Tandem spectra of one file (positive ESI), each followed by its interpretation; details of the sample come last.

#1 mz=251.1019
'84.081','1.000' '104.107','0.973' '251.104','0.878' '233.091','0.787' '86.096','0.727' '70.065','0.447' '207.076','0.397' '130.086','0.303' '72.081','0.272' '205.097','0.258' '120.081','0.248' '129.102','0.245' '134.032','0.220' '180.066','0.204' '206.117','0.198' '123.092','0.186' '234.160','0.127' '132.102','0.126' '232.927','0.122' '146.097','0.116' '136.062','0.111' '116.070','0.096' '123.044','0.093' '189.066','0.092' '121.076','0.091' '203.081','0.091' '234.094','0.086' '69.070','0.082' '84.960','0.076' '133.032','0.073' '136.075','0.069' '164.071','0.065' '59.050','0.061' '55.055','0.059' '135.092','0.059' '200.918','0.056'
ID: Ion formula C12H15N2O4+; adduct and structure open. (p = 0.99). RT = 1.5 min.
Assigned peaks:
  55.055 C4H7+
  59.050 C3H7O+
  69.070 C5H9+
  70.065 C4H8N+
  72.081 C4H10N+
  84.081 C5H10N+
  116.070 C5H10NO2+
  120.081 C8H10N+
  121.076 C7H9N2+
  123.044 C7H7O2+
  123.092 C7H11N2+
  130.086 C6H12NO2+
  135.092 C8H11N2+
  136.075 C8H10NO+
  146.097 C10H12N+
  164.071 C9H10NO2+ (C3H5NO2 lost)
  180.066 C9H10NO3+ (C3H5NO lost)
  189.066 C10H9N2O2+ (C2H6O2 lost)
  203.081 C11H11N2O2+ (CH4O2 lost)
  205.097 C11H13N2O2+ (CH2O2 lost)
  207.076 C10H11N2O3+ (C2H4O lost)
  233.091 C12H13N2O3+ (H2O lost)
  251.104 precursor

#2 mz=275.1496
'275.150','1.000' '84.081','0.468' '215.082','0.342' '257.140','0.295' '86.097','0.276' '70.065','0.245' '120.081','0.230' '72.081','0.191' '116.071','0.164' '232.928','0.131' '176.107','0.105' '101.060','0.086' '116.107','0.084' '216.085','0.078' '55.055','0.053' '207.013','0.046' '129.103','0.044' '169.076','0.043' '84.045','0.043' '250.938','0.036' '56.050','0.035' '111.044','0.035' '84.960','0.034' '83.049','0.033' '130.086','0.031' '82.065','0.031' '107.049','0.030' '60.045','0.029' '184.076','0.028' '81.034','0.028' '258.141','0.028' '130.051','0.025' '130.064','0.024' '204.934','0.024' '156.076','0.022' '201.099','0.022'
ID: Tentative composition C14H19N4O2+. (p = 0.58). RT = 1.5 min.
Assigned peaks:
  55.055 C4H7+
  56.050 C3H6N+
  60.045 C2H6NO+
  70.065 C4H8N+
  72.081 C4H10N+
  81.034 C5H5O+
  82.065 C5H8N+
  83.049 C5H7O+
  84.045 C4H6NO+
  84.081 C5H10N+
  86.097 C5H12N+
  101.060 C5H9O2+
  107.049 C7H7O+
  111.044 C6H7O2+
  116.071 C5H10NO2+
  116.107 C6H14NO+
  120.081 C8H10N+
  129.103 C6H13N2O+
  130.086 C6H12NO2+
  156.076 C6H10N3O2+
  169.076 C11H9N2+
  176.107 C11H14NO+ (C3H5N3O lost)
  184.076 C12H10NO+ (C2H9N3O lost)
  215.082 C12H11N2O2+ (C2H8N2 lost)
  257.140 C14H17N4O+ (H2O lost)
  275.150 precursor

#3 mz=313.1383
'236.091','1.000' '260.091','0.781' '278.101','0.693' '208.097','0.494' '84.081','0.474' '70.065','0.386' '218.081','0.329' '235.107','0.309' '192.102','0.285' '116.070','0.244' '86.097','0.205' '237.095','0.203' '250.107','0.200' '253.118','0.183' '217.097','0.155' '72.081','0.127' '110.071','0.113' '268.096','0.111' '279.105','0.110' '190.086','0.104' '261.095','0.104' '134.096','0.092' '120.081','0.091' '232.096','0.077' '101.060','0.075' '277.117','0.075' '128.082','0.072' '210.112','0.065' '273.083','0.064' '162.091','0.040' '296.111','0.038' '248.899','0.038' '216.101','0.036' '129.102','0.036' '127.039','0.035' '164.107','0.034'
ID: Ion formula C14H21N2O6+; adduct and structure open. (p = 0.93). RT = 1.6 min.
Assigned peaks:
  70.065 C4H8N+
  72.081 C4H10N+
  84.081 C5H10N+
  86.097 C5H12N+
  101.060 C5H9O2+
  116.070 C5H10NO2+
  120.081 C8H10N+
  134.096 C9H12N+
  190.086 C11H12NO2+
  192.102 C11H14NO2+
  208.097 C11H14NO3+
  210.112 C11H16NO3+
  217.097 C12H13N2O2+ (C2H8O4 lost)
  218.081 C12H12NO3+ (C2H9NO3 lost)
  232.096 C13H14NO3+ (CH7NO3 lost)
  235.107 C12H15N2O3+ (C2H6O3 lost)
  236.091 C12H14NO4+ (C2H7NO2 lost)
  250.107 C13H16NO4+ (CH5NO2 lost)
  253.118 C12H17N2O4+ (C2H4O2 lost)
  260.091 C14H14NO4+ (2 H2O + NH3 lost)
  277.117 C14H17N2O4+ (2 H2O lost)
  278.101 C14H16NO5+ (H2O + NH3 lost)

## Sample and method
Species: Mus musculus
Mass spectrometer: Q Exactive
Sample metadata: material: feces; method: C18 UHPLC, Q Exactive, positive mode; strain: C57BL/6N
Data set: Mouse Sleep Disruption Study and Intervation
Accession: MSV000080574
